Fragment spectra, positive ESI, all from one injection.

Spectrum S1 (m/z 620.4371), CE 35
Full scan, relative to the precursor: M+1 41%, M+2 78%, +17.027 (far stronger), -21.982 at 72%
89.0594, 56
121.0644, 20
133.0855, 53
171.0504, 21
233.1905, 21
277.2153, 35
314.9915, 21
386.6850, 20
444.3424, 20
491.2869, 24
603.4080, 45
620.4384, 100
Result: Ion C32H62NO10+, likely [M+NH4]+ of C32H58O10; structure open. Elutes at 0.4 min.
Possible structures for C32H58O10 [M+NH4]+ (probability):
- Igepal CA, CC(C)(C)CC(C)(C)c1ccc(OCCOCCOCCOCCOCCOCCOCCOCCOCCO)cc1: 0.35
- CCCCCCCCc1ccc(OCCOCCOCCOCCOCCOCCOCCOCCOCCO)cc1: 0.17
- CCCCCCCCc1ccccc1OCCOCCOCCOCCOCCOCCOCCOCCOCCO: 0.03
- not listed: 0.45
Fragment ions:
- 89.0594 = C4H9O2+
- 121.0644 = C8H9O+
- 171.0504 = C4H11O7+
- 277.2153 = C18H29O2+
- 603.4080 = C32H59O10+ (NH3 lost)
- 620.4384 = C32H62NO10+ precursor

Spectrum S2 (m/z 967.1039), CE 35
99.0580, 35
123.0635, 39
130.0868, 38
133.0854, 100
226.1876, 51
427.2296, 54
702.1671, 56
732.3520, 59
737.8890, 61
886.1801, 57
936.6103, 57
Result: No annotation. Elutes at 0.8 min.

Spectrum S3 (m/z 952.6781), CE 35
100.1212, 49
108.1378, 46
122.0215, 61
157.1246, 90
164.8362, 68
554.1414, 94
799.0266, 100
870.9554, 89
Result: Not annotated. Elutes at 0.9 min.

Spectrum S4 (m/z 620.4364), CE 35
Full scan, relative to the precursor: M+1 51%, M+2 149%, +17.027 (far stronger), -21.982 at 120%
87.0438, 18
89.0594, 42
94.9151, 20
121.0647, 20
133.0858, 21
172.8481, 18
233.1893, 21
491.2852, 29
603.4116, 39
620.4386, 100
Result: Ion C32H62NO10+, likely [M+NH4]+ of C32H58O10; structure open. Elutes at 0.9 min.
Possible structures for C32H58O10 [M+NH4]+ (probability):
- Igepal CA, CC(C)(C)CC(C)(C)c1ccc(OCCOCCOCCOCCOCCOCCOCCOCCOCCO)cc1: 0.35
- CCCCCCCCc1ccc(OCCOCCOCCOCCOCCOCCOCCOCCOCCO)cc1: 0.17
- CCCCCCCCc1ccccc1OCCOCCOCCOCCOCCOCCOCCOCCOCCO: 0.03
- not listed: 0.45
Fragment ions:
- 87.0438 = C4H7O2+
- 89.0594 = C4H9O2+
- 121.0647 = C8H9O+
- 233.1893 = C16H25O+
- 491.2852 = C24H43O10+ (C8H19N lost)
- 620.4386 = C32H62NO10+ precursor

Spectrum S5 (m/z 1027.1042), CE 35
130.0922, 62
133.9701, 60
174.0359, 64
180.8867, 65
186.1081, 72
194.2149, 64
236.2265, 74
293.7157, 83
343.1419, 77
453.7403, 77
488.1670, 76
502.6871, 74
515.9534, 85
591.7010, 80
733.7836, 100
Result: No confident match or formula. Elutes at 1.1 min.

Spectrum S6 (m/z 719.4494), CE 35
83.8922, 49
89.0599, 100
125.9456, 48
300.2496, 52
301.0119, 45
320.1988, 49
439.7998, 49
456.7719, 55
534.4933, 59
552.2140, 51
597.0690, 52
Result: Unassigned. Elutes at 1.2 min.

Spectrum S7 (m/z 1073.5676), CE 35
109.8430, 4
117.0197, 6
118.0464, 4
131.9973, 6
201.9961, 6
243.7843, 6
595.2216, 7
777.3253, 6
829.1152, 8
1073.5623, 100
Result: No annotation. Elutes at 1.7 min.

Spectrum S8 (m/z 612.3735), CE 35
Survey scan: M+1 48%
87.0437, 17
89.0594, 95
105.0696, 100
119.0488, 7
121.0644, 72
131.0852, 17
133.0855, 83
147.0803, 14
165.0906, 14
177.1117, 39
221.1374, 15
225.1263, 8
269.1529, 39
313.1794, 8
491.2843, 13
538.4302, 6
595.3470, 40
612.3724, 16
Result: Ion C32H54NO10+, likely [M+NH4]+ of C32H50O10; structure open. Elutes at 1.8 min.
Possible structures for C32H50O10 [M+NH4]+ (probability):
- CC(c1ccccc1)c1ccc(OCCOCCOCCOCCOCCOCCOCCOCCOCCO)cc1 (in silico): 0.09
- OCCOCCOCCOCCOCCOCCOCCOCCOCCOc1ccccc1CCc1ccccc1 (in silico): 0.03
- not listed: 0.88
Fragment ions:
- 87.0437 = C4H7O2+
- 89.0594 = C4H9O2+
- 105.0696 = C8H9+
- 119.0488 = C8H7O+
- 121.0644 = C8H9O+
- 131.0852 = C10H11+
- 147.0803 = C10H11O+
- 165.0906 = C10H13O2+
- 177.1117 = C8H17O4+
- 221.1374 = C10H21O5+
- 225.1263 = C16H17O+
- 269.1529 = C18H21O2+
- 313.1794 = C20H25O3+
- 491.2843 = C24H43O10+ (C8H11N lost)
- 595.3470 = C32H51O10+ (NH3 lost)
- 612.3724 = C32H54NO10+ precursor

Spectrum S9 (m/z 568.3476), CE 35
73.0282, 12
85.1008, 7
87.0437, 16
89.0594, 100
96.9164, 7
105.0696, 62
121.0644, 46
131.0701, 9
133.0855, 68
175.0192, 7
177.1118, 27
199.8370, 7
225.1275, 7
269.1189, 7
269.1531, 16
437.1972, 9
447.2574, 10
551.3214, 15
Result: Ion C30H50NO9+, likely [M+NH4]+ of C30H46O9; structure open. Elutes at 1.8 min.
Possible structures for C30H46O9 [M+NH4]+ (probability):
- CC(c1ccccc1)c1ccc(OCCOCCOCCOCCOCCOCCOCCOCCO)cc1 (in silico): 0.17
- not listed: 0.83
Fragment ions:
- 73.0282 = C3H5O2+
- 85.1008 = C6H13+
- 87.0437 = C4H7O2+
- 89.0594 = C4H9O2+
- 105.0696 = C8H9+
- 121.0644 = C8H9O+
- 131.0701 = C6H11O3+
- 177.1118 = C8H17O4+
- 225.1275 = C16H17O+
- 269.1531 = C18H21O2+
- 447.2574 = C22H39O9+ (C8H11N lost)
- 551.3214 = C30H47O9+ (NH3 lost)

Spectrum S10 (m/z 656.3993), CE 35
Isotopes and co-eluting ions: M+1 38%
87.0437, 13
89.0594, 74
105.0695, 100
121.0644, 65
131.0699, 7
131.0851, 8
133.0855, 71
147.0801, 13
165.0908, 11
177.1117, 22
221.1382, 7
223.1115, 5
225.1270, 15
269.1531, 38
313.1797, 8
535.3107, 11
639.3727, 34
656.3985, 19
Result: Ion C34H58NO11+, likely [M+NH4]+ of C34H54O11; structure open. Elutes at 1.8 min.
Possible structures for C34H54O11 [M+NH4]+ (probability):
- CC(c1ccccc1)c1ccc(OCCOCCOCCOCCOCCOCCOCCOCCOCCOCCO)cc1 (in silico): 0.08
- CC(c1ccccc1)c1ccccc1OCCOCCOCCOCCOCCOCCOCCOCCOCCOCCO (in silico): 0.03
- not listed: 0.89
Fragment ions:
- 87.0437 = C4H7O2+
- 89.0594 = C4H9O2+
- 105.0695 = C8H9+
- 121.0644 = C8H9O+
- 131.0699 = C6H11O3+
- 131.0851 = C10H11+
- 147.0801 = C10H11O+
- 165.0908 = C10H13O2+
- 177.1117 = C8H17O4+
- 221.1382 = C10H21O5+
- 223.1115 = C16H15O+
- 225.1270 = C16H17O+
- 269.1531 = C18H21O2+
- 313.1797 = C20H25O3+
- 535.3107 = C26H47O11+ (C8H11N lost)
- 639.3727 = C34H55O11+ (NH3 lost)
- 656.3985 = C34H58NO11+ precursor

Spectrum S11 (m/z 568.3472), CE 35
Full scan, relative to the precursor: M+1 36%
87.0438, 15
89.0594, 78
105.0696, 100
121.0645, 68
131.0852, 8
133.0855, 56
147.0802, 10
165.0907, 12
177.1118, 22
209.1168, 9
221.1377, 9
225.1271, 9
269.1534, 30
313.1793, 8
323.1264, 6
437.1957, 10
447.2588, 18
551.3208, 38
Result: Ion C30H50NO9+, likely [M+NH4]+ of C30H46O9; structure open. Elutes at 1.8 min.
Possible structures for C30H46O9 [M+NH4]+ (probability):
- CC(c1ccccc1)c1ccc(OCCOCCOCCOCCOCCOCCOCCOCCO)cc1 (in silico): 0.10
- not listed: 0.90
Fragment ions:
- 87.0438 = C4H7O2+
- 89.0594 = C4H9O2+
- 105.0696 = C8H9+
- 121.0645 = C8H9O+
- 131.0852 = C10H11+
- 147.0802 = C10H11O+
- 165.0907 = C10H13O2+
- 177.1118 = C8H17O4+
- 209.1168 = C12H17O3+
- 221.1377 = C10H21O5+
- 225.1271 = C16H17O+
- 269.1534 = C18H21O2+
- 447.2588 = C22H39O9+ (C8H11N lost)
- 551.3208 = C30H47O9+ (NH3 lost)

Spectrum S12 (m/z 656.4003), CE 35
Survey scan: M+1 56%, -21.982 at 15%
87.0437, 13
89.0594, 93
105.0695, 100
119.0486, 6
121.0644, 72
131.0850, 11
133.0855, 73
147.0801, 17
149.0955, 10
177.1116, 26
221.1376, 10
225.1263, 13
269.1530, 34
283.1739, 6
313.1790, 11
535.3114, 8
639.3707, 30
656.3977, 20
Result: Ion C34H58NO11+, likely [M+NH4]+ of C34H54O11; structure open. Elutes at 1.9 min.
Possible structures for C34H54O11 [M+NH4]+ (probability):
- CC(c1ccccc1)c1ccc(OCCOCCOCCOCCOCCOCCOCCOCCOCCOCCO)cc1 (in silico): 0.08
- CC(c1ccccc1)c1ccccc1OCCOCCOCCOCCOCCOCCOCCOCCOCCOCCO (in silico): 0.03
- not listed: 0.89
Fragment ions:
- 87.0437 = C4H7O2+
- 89.0594 = C4H9O2+
- 105.0695 = C8H9+
- 119.0486 = C8H7O+
- 121.0644 = C8H9O+
- 131.0850 = C10H11+
- 147.0801 = C10H11O+
- 149.0955 = C10H13O+
- 177.1116 = C8H17O4+
- 221.1376 = C10H21O5+
- 225.1263 = C16H17O+
- 269.1530 = C18H21O2+
- 283.1739 = C12H27O7+
- 313.1790 = C20H25O3+
- 535.3114 = C26H47O11+ (C8H11N lost)
- 639.3707 = C34H55O11+ (NH3 lost)
- 656.3977 = C34H58NO11+ precursor

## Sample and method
Source: Homo sapiens
Mass spectrometer: Obitrap ID-X Tribrid
Study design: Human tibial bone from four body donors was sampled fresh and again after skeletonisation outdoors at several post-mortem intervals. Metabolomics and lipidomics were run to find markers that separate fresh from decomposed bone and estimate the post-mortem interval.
Decomposition stage: Skeletonised
Time: 219 days post-mortem
Method: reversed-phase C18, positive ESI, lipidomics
Clinical group: deceased body donor
Material: tibial bone
Title: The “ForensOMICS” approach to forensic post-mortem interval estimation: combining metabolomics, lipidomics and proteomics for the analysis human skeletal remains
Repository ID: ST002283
